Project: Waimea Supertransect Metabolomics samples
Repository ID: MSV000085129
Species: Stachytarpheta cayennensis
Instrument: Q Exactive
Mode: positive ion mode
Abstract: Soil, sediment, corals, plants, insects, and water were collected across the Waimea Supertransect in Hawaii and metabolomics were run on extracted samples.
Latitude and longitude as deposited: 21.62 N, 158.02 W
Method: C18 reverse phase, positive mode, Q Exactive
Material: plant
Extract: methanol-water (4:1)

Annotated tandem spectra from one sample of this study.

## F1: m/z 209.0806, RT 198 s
{"peak_list": [[149.059, 100, "C9H9O2+ (loss of C2H4O2)"], [177.054, 70, "C10H9O3+ (loss of CH4O)"], [191.070, 28, "C11H11O3+ (loss of H2O)"], [93.070, 17, "C7H9+"], [121.065, 13, "C8H9O+ (loss of C3H4O3)"], [159.044, 13, "C10H7O2+ (loss of CH6O2)"], [91.055, 5, "C7H7+"], [131.049, 3], [95.049, 2], [103.054, 2], [77.039, 2], [105.070, 2], [163.075, 1]]}
Assignment: Composition C11H13O4+; not identified further.

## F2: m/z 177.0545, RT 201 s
{"peak_list": [[149.060, 100, "C9H9O2+ (loss of CO)"], [93.070, 37, "C7H9+ (loss of C3O3)"], [177.054, 27, "C10H9O3+ precursor"], [121.065, 21, "C8H9O+ (loss of C2O2)"], [91.055, 12, "C7H7+ (loss of C3H2O3)"], [95.050, 4, "C6H7O+ (loss of C4H2O2)"], [103.055, 2], [77.039, 2], [105.070, 2], [131.049, 1], [128.951, 1]]}
Assignment: Composition C10H9O3+; not identified further. Class: Benzofurans.

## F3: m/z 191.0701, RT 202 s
{"peak_list": [[159.044, 100, "C10H7O2+ (loss of CH4O)"], [191.070, 73, "C11H11O3+ precursor"], [131.049, 21, "C9H7O+ (loss of C2H4O2)"], [119.086, 7, "C9H11+ (loss of C2O3)"], [103.055, 6, "C8H7+ (loss of C3H4O3)"], [95.050, 3, "C6H7O+ (loss of C5H4O2)"], [132.057, 3], [135.080, 3, "C9H11O+ (loss of C2O2)"], [91.055, 3, "C7H7+"], [79.055, 3, "C6H7+"], [77.039, 2, "C6H5+"], [163.075, 2, "C10H11O2+ (loss of CO)"], [149.060, 2, "C9H9O2+ (loss of C2H2O)"], [117.070, 1, "C9H9+ (loss of C2H2O3)"]]}
Assignment: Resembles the [M+H-H2O]+ spectrum of Sinapyl alcohol (COc1cc(C=CCO)cc(OC)c1O, m/z 193.0859); the precursor differs by -H2. Ion formula C11H11O3+. The scaffold is a hypothesis.

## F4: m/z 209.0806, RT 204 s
{"peak_list": [[149.060, 100, "C9H9O2+ (loss of C2H4O2)"], [177.054, 72, "C10H9O3+ (loss of CH4O)"], [191.070, 27, "C11H11O3+ (loss of H2O)"], [93.070, 17, "C7H9+"], [121.065, 14, "C8H9O+ (loss of C3H4O3)"], [159.044, 13, "C10H7O2+ (loss of CH6O2)"], [91.055, 6, "C7H7+"], [131.049, 4], [195.065, 3], [209.081, 2, "C11H13O4+ precursor"], [95.050, 2], [103.054, 2], [105.070, 2], [84.960, 1], [163.075, 1], [133.065, 1], [135.044, 1]]}
Assignment: Composition C11H13O4+; not identified further.

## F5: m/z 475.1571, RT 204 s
{"peak_list": [[231.063, 100, "C11H12NaO4+"], [199.036, 28, "C10H8NaO3+"], [249.073, 26, "C11H14NaO5+"], [250.081, 14, "C11H15NaO5+•"], [163.075, 10, "C10H11O2+"], [189.052, 10, "C9H10NaO3+"], [475.155, 9, "C22H28NaO10+ precursor"], [213.052, 5, "C11H10NaO3+"], [209.154, 4, "C13H21O2+"], [203.068, 4, "C10H12NaO3+"], [163.039, 4], [151.039, 3], [195.065, 3], [127.039, 2], [85.029, 2], [121.101, 2], [191.143, 2], [97.029, 2], [173.134, 2], [135.081, 2], [310.195, 2], [149.133, 1], [151.112, 1], [360.232, 1], [131.870, 1], [85.065, 1], [400.260, 1], [122.022, 1]]}
Assignment: Composition C22H28NaO10+; not identified further.
Chance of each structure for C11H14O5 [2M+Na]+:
  Genipin, COC(=O)C1=COC(O)C2C(CO)=CCC12: 0.30
  none of these: 0.70

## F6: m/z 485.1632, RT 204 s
{"peak_list": [[177.055, 100, "C10H9O3+"], [485.162, 32, "C22H29O12+ precursor"], [85.029, 25, "C4H5O2+"], [145.028, 21, "C9H5O2+"], [441.171, 15], [229.123, 14, "C15H17O2+"], [201.163, 8, "C15H21+"], [129.055, 7, "C6H9O3+"], [199.111, 6, "C14H15O+"], [219.174, 5, "C15H23O+"], [339.109, 5, "C16H19O8+"], [127.039, 5, "C6H7O3+"], [97.029, 5, "C5H5O2+"], [119.086, 4], [399.158, 4], [237.184, 3], [145.102, 3], [117.034, 3], [287.092, 3], [121.101, 3], [195.066, 3], [133.102, 3], [137.059, 3], [161.133, 3], [95.086, 3], [175.148, 2], [159.117, 2], [237.109, 2]]}
Assignment: Composition C22H29O12+; not identified further.

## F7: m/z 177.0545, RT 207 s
{"peak_list": [[149.060, 100, "C9H9O2+ (loss of CO)"], [117.070, 55], [93.070, 38, "C7H9+ (loss of C3O3)"], [177.054, 32, "C10H9O3+ precursor"], [121.065, 22, "C8H9O+ (loss of C2O2)"], [135.080, 21], [91.055, 17, "C7H7+ (loss of C3H2O3)"], [145.065, 15], [149.096, 9], [105.070, 9, "C8H9+ (loss of C2O3)"], [115.054, 8, "C9H7+ (loss of CH2O3)"], [119.086, 8], [145.028, 6, "C9H5O2+ (loss of CH4O)"], [95.049, 6, "C6H7O+ (loss of C4H2O2)"], [128.951, 4], [103.054, 3], [117.034, 2], [79.055, 2], [133.065, 2], [77.039, 1], [135.945, 1], [131.086, 1], [131.049, 1], [159.044, 1]]}
Assignment: Composition C10H9O3+; not identified further.

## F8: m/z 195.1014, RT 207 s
{"peak_list": [[117.070, 100, "C9H9+ (loss of C2H6O3)"], [135.080, 51, "C9H11O+ (loss of C2H4O2)"], [145.065, 47, "C10H9O+ (loss of CH6O2)"], [177.091, 28, "C11H13O2+ (loss of H2O)"], [149.096, 23, "C10H13O+ (loss of CH2O2)"], [93.070, 14, "C7H9+"], [119.086, 13, "C9H11+ (loss of C2H4O3)"], [195.101, 9, "C11H15O3+ precursor"], [107.086, 8, "C8H11+ (loss of C3H4O3)"], [105.070, 7, "C8H9+ (loss of C3H6O3)"], [115.054, 7, "C9H7+ (loss of C2H8O3)"], [133.065, 6, "C9H9O+ (loss of C2H6O2)"], [91.055, 6, "C7H7+"], [165.091, 3], [163.075, 2], [79.055, 2], [177.057, 1], [81.070, 1], [95.086, 1], [109.065, 1], [167.107, 1], [131.086, 1]]}
Assignment: Composition C11H15O3+; not identified further.

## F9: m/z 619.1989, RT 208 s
{"peak_list": [[619.199, 100, "C28H36NaO14+ precursor"], [167.070, 18, "C9H11O3+"], [203.052, 12, "C6H12NaO6+"], [439.136, 11, "C22H24NaO8+"], [409.125, 7, "C21H22NaO7+"], [181.050, 5, "C9H9O4+"], [176.044, 4, "C8H9NaO3+•"], [173.060, 4, "C11H9O2+"], [177.054, 4, "C10H9O3+"], [417.152, 4, "C20H26NaO8+"], [233.081, 3, "C13H13O4+"], [214.269, 2], [277.857, 1], [167.100, 1]]}
Assignment: C28H36NaO14+; most likely C28H36O14 as [M+Na]+. No structure assigned. Class: Lignan glycosides.
Chance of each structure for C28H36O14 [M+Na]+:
  COc1cc(C2OC(OC3OC(CO)C(O)C(O)C3O)C3C(c4cc(OC)c(O)c(OC)c4)OCC23)cc(OC)c1O (in silico): 0.13
  COc1cc(C(=O)C2COC(c3cc(OC)c(O)c(OC)c3)C2COC2OC(CO)C(O)C(O)C2O)cc(OC)c1O: 0.09
  COc1cc(CC2C(=O)OCC2C(OC2OC(CO)C(O)C(O)C2O)c2cc(OC)c(O)c(OC)c2)cc(OC)c1O (in silico): 0.03
  none of these: 0.75

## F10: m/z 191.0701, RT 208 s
{"peak_list": [[159.044, 100, "C10H7O2+ (loss of CH4O)"], [191.070, 74, "C11H11O3+ precursor"], [131.049, 20, "C9H7O+ (loss of C2H4O2)"], [119.086, 7, "C9H11+ (loss of C2O3)"], [103.055, 6, "C8H7+ (loss of C3H4O3)"], [95.050, 4, "C6H7O+ (loss of C5H4O2)"], [79.055, 3, "C6H7+"], [91.055, 3, "C7H7+"], [135.080, 3, "C9H11O+ (loss of C2O2)"], [132.057, 3], [149.060, 3, "C9H9O2+ (loss of C2H2O)"], [77.039, 2, "C6H5+"], [163.075, 2, "C10H11O2+ (loss of CO)"], [117.070, 1, "C9H9+ (loss of C2H2O3)"]]}
Assignment: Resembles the [M+H-H2O]+ spectrum of Sinapyl alcohol (COc1cc(C=CCO)cc(OC)c1O, m/z 193.0859); the precursor differs by -H2. That gives C11H11O3+. The link is tentative.

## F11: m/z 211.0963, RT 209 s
{"peak_list": [[105.070, 100, "C8H9+"], [165.091, 75, "C10H13O2+ (loss of CH2O2)"], [125.060, 49, "C7H9O2+ (loss of C4H6O2)"], [133.065, 43, "C9H9O+ (loss of C2H6O3)"], [79.055, 25, "C6H7+"], [151.075, 23, "C9H11O2+ (loss of C2H4O2)"], [81.070, 17], [107.049, 16, "C7H7O+"], [211.096, 16, "C11H15O4+ precursor"], [193.086, 13, "C11H13O3+ (loss of H2O)"], [97.065, 8], [139.075, 4, "C8H11O2+ (loss of C3H4O2)"], [179.070, 4], [132.057, 2], [197.081, 2], [95.049, 2, "C6H7O+"], [107.086, 2, "C8H11+"], [77.039, 1], [103.055, 1, "C8H7+"], [123.080, 1, "C8H11O+ (loss of C3H4O3)"]]}
Assignment: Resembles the [M+H]+ spectrum of 1-acetyl-2,4-dimethoxybenzene (COc1ccc(C(C)=O)c(OC)c1, m/z 181.0859); the precursor differs by +CH2O. Ion C11H15O4+, neutral C11H14O4. Treat the relationship as a lead only.

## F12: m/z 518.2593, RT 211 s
{"peak_list": [[235.169, 100, "C15H23O2+"], [173.132, 86, "C13H17+"], [217.158, 64, "C15H21O+"], [199.148, 44, "C15H19+"], [127.039, 40, "C6H7O3+"], [105.019, 36, "C3H5O4+"], [85.029, 31, "C4H5O2+"], [159.117, 29, "C12H15+"], [157.101, 28, "C12H13+"], [97.029, 24, "C5H5O2+"], [189.164, 23, "C14H21+"], [133.101, 22, "C10H13+"], [119.086, 21, "C9H11+"], [147.117, 19, "C11H15+"], [231.050, 18, "C9H11O7+"], [145.101, 16, "C11H13+"], [145.049, 15, "C6H9O4+"], [105.070, 15, "C8H9+"], [175.112, 15, "C12H15O+"], [95.086, 14, "C7H11+"], [143.085, 13, "C11H11+"], [87.008, 13, "C3H3O3+"], [161.132, 12, "C12H17+"], [187.148, 12, "C14H19+"], [131.085, 12, "C10H11+"], [171.117, 11, "C13H15+"], [107.086, 11, "C8H11+"], [109.029, 10, "C6H5O2+"]]}
Assignment: C24H40NO11+; most likely C24H36O11 as [M+NH4]+. No structure assigned.

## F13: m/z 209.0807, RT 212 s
{"peak_list": [[149.060, 100, "C9H9O2+ (loss of C2H4O2)"], [177.054, 78, "C10H9O3+ (loss of CH4O)"], [191.070, 22, "C11H11O3+ (loss of H2O)"], [121.065, 18, "C8H9O+ (loss of C3H4O3)"], [93.070, 17, "C7H9+"], [159.044, 12, "C10H7O2+ (loss of CH6O2)"], [195.065, 11, "C10H11O4+ (loss of CH2)"], [209.081, 7, "C11H13O4+ precursor"], [84.960, 7], [131.049, 7, "C9H7O+ (loss of C2H6O3)"], [91.055, 5, "C7H7+"], [135.044, 4, "C8H7O2+ (loss of C3H6O2)"], [95.049, 3], [105.070, 2], [103.054, 2], [107.049, 2], [167.070, 2], [133.065, 2], [134.036, 1], [125.986, 1], [163.075, 1], [79.055, 1]]}
Assignment: Composition C11H13O4+; not identified further.

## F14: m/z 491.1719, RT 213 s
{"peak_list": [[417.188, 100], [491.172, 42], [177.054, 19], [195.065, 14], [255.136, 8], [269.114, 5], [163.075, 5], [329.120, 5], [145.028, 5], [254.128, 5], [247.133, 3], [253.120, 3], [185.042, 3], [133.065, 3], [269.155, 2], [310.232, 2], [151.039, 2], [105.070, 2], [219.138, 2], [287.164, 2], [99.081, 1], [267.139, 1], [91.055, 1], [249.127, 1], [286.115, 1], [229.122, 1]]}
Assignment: Unassigned.

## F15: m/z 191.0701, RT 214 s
{"peak_list": [[159.044, 100, "C10H7O2+ (loss of CH4O)"], [191.070, 74, "C11H11O3+ precursor"], [131.049, 20, "C9H7O+ (loss of C2H4O2)"], [119.086, 7, "C9H11+ (loss of C2O3)"], [103.054, 6, "C8H7+ (loss of C3H4O3)"], [95.050, 4, "C6H7O+ (loss of C5H4O2)"], [79.055, 3, "C6H7+"], [91.055, 3, "C7H7+"], [132.057, 3], [135.080, 3, "C9H11O+ (loss of C2O2)"], [149.060, 3, "C9H9O2+ (loss of C2H2O)"], [163.075, 2, "C10H11O2+ (loss of CO)"], [77.039, 2, "C6H5+"], [117.070, 2, "C9H9+ (loss of C2H2O3)"]]}
Assignment: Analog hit: Sinapyl alcohol | COc1cc(C=CCO)cc(OC)c1O | [M+H-H2O]+ | delta -2.0157 | -H2. Ion formula C11H11O3+. The link is tentative. Possibly an in-source product of F13.

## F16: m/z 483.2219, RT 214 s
{"peak_list": [[483.220, 100, "C24H35O10+ precursor"], [217.159, 26, "C15H21O+"], [433.182, 22], [85.029, 18, "C4H5O2+"], [199.149, 18, "C15H19+"], [235.170, 18, "C15H23O2+"], [159.117, 16, "C12H15+"], [275.162, 15], [201.163, 13, "C15H21+"], [95.086, 11, "C7H11+"], [127.040, 11, "C6H7O3+"], [157.102, 11, "C12H13+"], [187.149, 10, "C14H19+"], [145.102, 10, "C11H13+"], [143.086, 10, "C11H11+"], [173.132, 9, "C13H17+"], [107.086, 9, "C8H11+"], [119.086, 8, "C9H11+"], [131.086, 8, "C10H11+"], [97.029, 7, "C5H5O2+"], [109.029, 6, "C6H5O2+"], [171.117, 6, "C13H15+"], [147.118, 6, "C11H15+"], [105.070, 6, "C8H9+"], [105.019, 6, "C3H5O4+"], [81.034, 6, "C5H5O+"], [189.164, 6, "C14H21+"], [93.070, 6, "C7H9+"]]}
Assignment: Composition C24H35O10+; not identified further.

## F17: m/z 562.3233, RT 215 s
{"peak_list": [[85.029, 100, "C4H5O2+"], [201.164, 58, "C15H21+"], [129.055, 42, "C6H9O3+"], [159.117, 26, "C12H15+"], [219.175, 23, "C15H23O+"], [145.101, 21, "C11H13+"], [173.133, 17, "C13H17+"], [147.065, 15, "C6H11O4+"], [119.085, 13, "C9H11+"], [175.149, 13, "C13H19+"], [107.086, 12, "C8H11+"], [95.086, 12, "C7H11+"], [83.050, 11, "C5H7O+"], [193.159, 9, "C13H21O+"], [105.070, 7, "C8H9+"], [203.180, 7, "C15H23+"], [127.039, 7, "C6H7O3+"], [97.029, 6, "C5H5O2+"], [93.070, 6, "C7H9+"], [111.044, 6, "C6H7O2+"], [133.102, 6, "C10H13+"], [75.045, 6, "C3H7O2+"], [161.132, 6, "C12H17+"], [147.117, 5, "C11H15+"], [109.101, 4, "C8H13+"], [164.092, 4, "C6H14NO4+"], [131.086, 4], [121.101, 4]]}
Assignment: C27H48NO11+; most likely C27H44O11 as [M+NH4]+. No structure assigned.

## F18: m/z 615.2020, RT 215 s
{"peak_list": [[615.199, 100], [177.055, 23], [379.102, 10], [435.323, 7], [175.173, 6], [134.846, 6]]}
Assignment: Unassigned.

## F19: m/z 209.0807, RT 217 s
{"peak_list": [[149.060, 100, "C9H9O2+ (loss of C2H4O2)"], [177.054, 82, "C10H9O3+ (loss of CH4O)"], [195.065, 34, "C10H11O4+ (loss of CH2)"], [121.065, 21, "C8H9O+ (loss of C3H4O3)"], [191.070, 20, "C11H11O3+ (loss of H2O)"], [93.070, 17, "C7H9+"], [84.960, 12], [159.044, 12, "C10H7O2+ (loss of CH6O2)"], [131.049, 8, "C9H7O+ (loss of C2H6O3)"], [209.081, 8, "C11H13O4+ precursor"], [133.065, 7, "C9H9O+ (loss of C2H4O3)"], [91.055, 6, "C7H7+"], [135.044, 6, "C8H7O2+ (loss of C3H6O2)"], [105.070, 3], [95.050, 3], [106.042, 3], [107.049, 3], [103.054, 2], [125.986, 2], [134.036, 2], [79.055, 2], [85.964, 2], [163.075, 1], [148.052, 1], [143.997, 1], [77.039, 1]]}
Assignment: Composition C11H13O4+; not identified further.

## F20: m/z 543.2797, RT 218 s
{"peak_list": [[235.169, 100, "C15H23O2+"], [217.159, 90, "C15H21O+"], [177.127, 79, "C12H17O+"], [173.132, 66, "C13H17+"], [85.029, 64, "C4H5O2+"], [159.117, 61, "C12H15+"], [199.148, 30, "C15H19+"], [175.148, 24, "C13H19+"], [129.055, 24, "C6H9O3+"], [201.164, 18, "C15H21+"], [189.164, 16, "C14H21+"], [119.086, 15, "C9H11+"], [107.086, 13, "C8H11+"], [157.101, 12, "C12H13+"], [161.096, 12, "C11H13O+"], [133.102, 11, "C10H13+"], [147.117, 11, "C11H15+"], [175.112, 10, "C12H15O+"], [105.071, 10, "C8H9+"], [143.086, 9, "C11H11+"], [161.132, 9, "C12H17+"], [171.117, 8, "C13H15+"], [95.086, 7, "C7H11+"], [205.160, 7, "C14H21O+"], [230.039, 7], [187.148, 7, "C14H19+"], [93.070, 6, "C7H9+"]]}
Assignment: Composition C27H43O11+; not identified further.
